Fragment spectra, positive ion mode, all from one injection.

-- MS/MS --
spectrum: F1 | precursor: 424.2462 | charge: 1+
'109.110' '110'
'121.100' '109' = C9H13+
'147.112' '89'
'155.001' '87'
'233.034' '90'
'253.234' '195'
'283.224' '999'
'284.226' '265'
'294.031' '97'
'327.172' '89' = C17H28O4P+
-> LPE 14:1, C19H38NO7P, [M+H]+; lysophosphatidylethanolamine by its class-specific fragments. Double-bond position and branching are not determined. It comes off at 308 s.

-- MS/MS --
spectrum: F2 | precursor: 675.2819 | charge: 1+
'157.097' '145' = C7H13N2O2+
'185.091' '244'
'199.071' '77'
'217.081' '97' = C8H13N2O5+
'227.066' '123'
'235.091' '303'
'245.075' '231'
'314.130' '54'
'332.143' '999'
'333.146' '148'
-> Composition C27H43N6O14+; not identified further. Confidence 0.99. It comes off at 64 s.

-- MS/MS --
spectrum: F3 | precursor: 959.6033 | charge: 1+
'216.065' '76' = C12H10NO3+
'308.302' '74'
'339.289' '999' = C21H39O3+
'340.295' '188'
'341.302' '64'
'419.268' '88'
'462.296' '254'
'463.321' '82'
'480.311' '857'
'481.308' '244'
-> Composition C46H93N2O14P2+; not identified further. Confidence 0.97. It comes off at 368 s.

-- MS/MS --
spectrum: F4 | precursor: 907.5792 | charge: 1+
'155.011' '57' = C3H8O5P+
'216.059' '82'
'282.277' '77' = C18H36NO+
'313.272' '961' = C19H37O3+
'314.276' '220'
'393.244' '96'
'436.276' '273'
'437.285' '52'
'454.289' '999'
'455.294' '168'
-> Composition C42H89N2O14P2+; not identified further. Confidence 1.00. It comes off at 360 s.

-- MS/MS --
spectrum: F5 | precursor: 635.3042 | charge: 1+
'136.075' '694' = C8H10NO+
'181.096' '642'
'209.092' '342' = C10H13N2O3+
'215.139' '999' = C10H19N2O3+
'216.139' '187' = C14H18NO+
'258.100' '254'
'275.104' '176'
'292.128' '659' = C14H18N3O4+
'326.172' '231' = C15H24N3O5+
'421.164' '214' = C20H25N2O8+
-> C29H43N6O10+; most likely C29H42N6O10 as [M+H]+. No structure assigned. Class: Carboxylic acids and derivatives. Confidence 0.92. It comes off at 148 s.
Possible structures for C29H42N6O10 [M+H]+ (probability): 0.21 CC(C)C(NC(=O)C1CCCN1C(=O)C(CCC(=O)O)NC(=O)C(CCC(N)=O)NC(=O)C(N)Cc1ccc(O)cc1)C(=O)O (in silico); 0.79 not listed

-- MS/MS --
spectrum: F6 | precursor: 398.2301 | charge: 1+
'165.167' '77'
'170.966' '75'
'183.177' '104'
'196.858' '85'
'198.057' '71'
'215.101' '92'
'226.216' '144' = C14H28NO+
'227.228' '80'
'257.212' '999' = C15H29O3+
'337.164' '80'
-> Level 3: LPE 12:0 | C17H36NO7P | [M+H]+. It comes off at 296 s.

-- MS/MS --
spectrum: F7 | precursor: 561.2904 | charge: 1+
'197.090' '182'
'214.116' '999'
'215.136' '333'
'216.097' '161' = C8H14N3O4+
'226.082' '187' = C9H12N3O4+
'244.090' '491'
'245.084' '137'
'326.133' '119'
'343.159' '403'
'344.168' '182'
-> C23H41N6O10+; most likely C23H40N6O10 as [M+H]+. No structure assigned. Class: Carboxylic acids and derivatives. Confidence 0.94. It comes off at 66 s.
Possible structures for C23H40N6O10 [M+H]+ (probability): 0.15 CCC(C)C(NC(=O)C(CCC(=O)O)NC(=O)C(CC(N)=O)NC(=O)C(N)C(C)C)C(=O)NC(CO)C(=O)O (in silico); 0.85 not listed

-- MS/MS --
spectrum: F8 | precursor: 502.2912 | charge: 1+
'195.002' '253' = C3H9NaO6P+
'339.290' '406'
'340.292' '96'
'441.240' '126' = C21H39NaO6P+
'457.209' '107'
'459.249' '999' = C21H41NaO7P+
'460.255' '233'
'475.214' '253'
'476.225' '70'
'502.290' '94' = C23H46NNaO7P+ precursor
-> [M+Na]+ of C23H46NO7P. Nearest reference: LPE 18:1; the fit is partial. It comes off at 368 s.

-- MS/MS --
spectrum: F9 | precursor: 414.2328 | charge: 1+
'115.084' '44'
'116.069' '50'
'130.048' '238'
'143.120' '219'
'147.076' '732' = C5H11N2O3+
'171.078' '38'
'209.100' '45'
'227.104' '323' = C10H15N2O4+
'244.128' '999' = C10H18N3O4+
'245.129' '89'
-> C18H32N5O6+; most likely C18H31N5O6 as [M+H]+. No structure assigned. Class: Polypeptides. Confidence 0.96. It comes off at 64 s.
Possible structures for C18H31N5O6 [M+H]+ (probability): 0.11 CCC(C)C(NC(=O)CN)C(=O)N1CCCC1C(=O)NC(CCC(N)=O)C(=O)O (in silico); 0.05 CC(C)CC(NC(=O)CN)C(=O)N1CCCC1C(=O)NC(CCC(N)=O)C(=O)O (in silico); 0.84 not listed

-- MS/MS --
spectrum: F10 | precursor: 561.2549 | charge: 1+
'217.131' '220'
'227.101' '330' = C11H13F2N2O+
'245.128' '423'
'394.693' '243'
'441.223' '349'
'456.199' '222'
'475.702' '224'
'477.713' '267'
'525.265' '296'
'561.251' '999' = C33H35F2N2O4+ precursor
-> Ion C33H35F2N2O4+; neutral C33H34F2N2O4, RDBE 17; structure open. It comes off at 263 s.

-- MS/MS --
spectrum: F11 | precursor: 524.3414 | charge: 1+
'116.070' '225' = C5H10NO2+
'169.133' '999' = C9H17N2O+
'170.137' '118'
'185.166' '299' = C10H21N2O+
'197.128' '723' = C10H17N2O2+
'213.160' '347' = C11H21N2O2+
'215.138' '128' = C10H19N2O3+
'263.137' '116'
'310.216' '137'
'312.188' '114' = C10H26N5O6+
-> C26H46N5O6+; most likely C26H45N5O6 as [M+H]+. No structure assigned. Confidence 0.98. It comes off at 194 s.
Possible structures for C26H45N5O6 [M+H]+ (probability): 0.45 CC(C)CC(NC(=O)C(N)C(C)C)C(=O)N1CCCC1C(=O)NC(C(=O)N1CCCC1C(=O)O)C(C)C; 0.05 CCC(C)C(NC(=O)C(N)C(C)C)C(=O)N1CCCC1C(=O)NC(C(=O)N1CCCC1C(=O)O)C(C)C (in silico); 0.50 not listed

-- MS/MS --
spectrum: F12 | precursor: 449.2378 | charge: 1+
'129.101' '36'
'143.117' '125'
'182.084' '46'
'183.151' '39'
'233.128' '47' = C13H17N2O2+
'279.135' '999' = C14H19N2O4+
'280.138' '145'
-> C22H33N4O6+; most likely C22H32N4O6 as [M+H]+. No structure assigned. Confidence 0.95. It comes off at 150 s.
Possible structures for C22H32N4O6 [M+H]+ (probability): 0.17 CCC(C)C(NC(=O)CN)C(=O)N1CCCC1C(=O)NC(Cc1ccc(O)cc1)C(=O)O (in silico); 0.03 CC(N)C(=O)NC(C(=O)N1CCCC1C(=O)NC(Cc1ccc(O)cc1)C(=O)O)C(C)C (in silico); 0.03 CC(C)CC(NC(=O)CN)C(=O)N1CCCC1C(=O)NC(Cc1ccc(O)cc1)C(=O)O (in silico); 0.77 not listed

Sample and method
Organism or sample type: Vibrio mediterranei
Mass spectrometer: maXis
Study design: Oculina patagonica corals and the pathogens Vibrio mediterranei and Vibrio coralliilyticus were studied alone and together, in petri-dish cultures and in coral experiments at 20 and 28 °C. Corals were uninfected, infected, or exposed to vibrios enclosed in dialysis membranes. The aim was to see how Vibrio competition changes coral metabolomes.
Material: bacterial culture
Setting: 28 °C
Treatment: monoculture
Method: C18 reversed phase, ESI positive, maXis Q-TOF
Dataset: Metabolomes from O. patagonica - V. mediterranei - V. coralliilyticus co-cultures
